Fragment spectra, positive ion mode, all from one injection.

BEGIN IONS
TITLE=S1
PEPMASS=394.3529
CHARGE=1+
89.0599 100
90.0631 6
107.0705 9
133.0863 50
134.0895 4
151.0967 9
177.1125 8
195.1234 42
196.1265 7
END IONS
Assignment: Likely formula C21H44O5 ([M+NH4]+, ion C21H48NO5+). Likely class: Organooxygen compounds. Estimated probability 0.98. RT = 6.8 min.
Ranked candidates for C21H44O5 [M+NH4]+: 2-[2-[2-(2-tridecoxyethoxy)ethoxy]ethoxy]ethanol, CCCCCCCCCCCCCOCCOCCOCCOCCO (13%); 2-[2-[2-(2-tridecan-7-yloxyethoxy)ethoxy]ethoxy]ethanol, CCCCCCC(CCCCCC)OCCOCCOCCOCCO (6%); CCCCCCCCCCCC(C)OCCOCCOCCOCCO (in silico) (4%); other (77%)

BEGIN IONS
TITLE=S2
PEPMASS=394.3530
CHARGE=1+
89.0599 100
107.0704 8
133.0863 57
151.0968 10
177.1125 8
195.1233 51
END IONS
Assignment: Likely formula C21H44O5 ([M+NH4]+, ion C21H48NO5+). Estimated probability 0.98. RT = 6.7 min.
Ranked candidates for C21H44O5 [M+NH4]+: 2-[2-[2-(2-tridecoxyethoxy)ethoxy]ethoxy]ethanol, CCCCCCCCCCCCCOCCOCCOCCOCCO (13%); 2-[2-[2-(2-tridecan-7-yloxyethoxy)ethoxy]ethoxy]ethanol, CCCCCCC(CCCCCC)OCCOCCOCCOCCO (6%); CCCCCCCCCCCC(C)OCCOCCOCCOCCO (in silico) (4%); other (77%)

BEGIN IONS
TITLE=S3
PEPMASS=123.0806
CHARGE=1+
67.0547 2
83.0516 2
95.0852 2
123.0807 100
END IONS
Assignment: Likely formula C8H10O ([M+H]+, ion C8H11O+). Estimated probability 0.90. RT = 6.9 min.
Ranked candidates for C8H10O [M+H]+: 5-oxatetracyclo[5.2.0.01,3.04,6]nonane, C1CC23CC2C2OC2C13 (13%); 2-prop-2-ynoxyethylidenecyclopropane, C#CCOCC=C1CC1 (8%); 3-propa-1,2-dienoxycyclopentene, C=C=COC1C=CCC1 (4%); other (75%)

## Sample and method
Organism or sample type: Homo sapiens
Acquired on: Q Exactive
Preparation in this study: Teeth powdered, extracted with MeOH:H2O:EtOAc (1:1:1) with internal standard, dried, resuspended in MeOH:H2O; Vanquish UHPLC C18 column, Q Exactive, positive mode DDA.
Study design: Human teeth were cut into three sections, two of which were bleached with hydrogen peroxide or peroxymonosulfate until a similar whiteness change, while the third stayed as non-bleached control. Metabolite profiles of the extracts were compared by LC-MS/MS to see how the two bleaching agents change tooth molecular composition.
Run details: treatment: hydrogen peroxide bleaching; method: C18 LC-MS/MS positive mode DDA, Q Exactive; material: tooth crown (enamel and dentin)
Dataset: phase 3 300 human teeth samples
Accession: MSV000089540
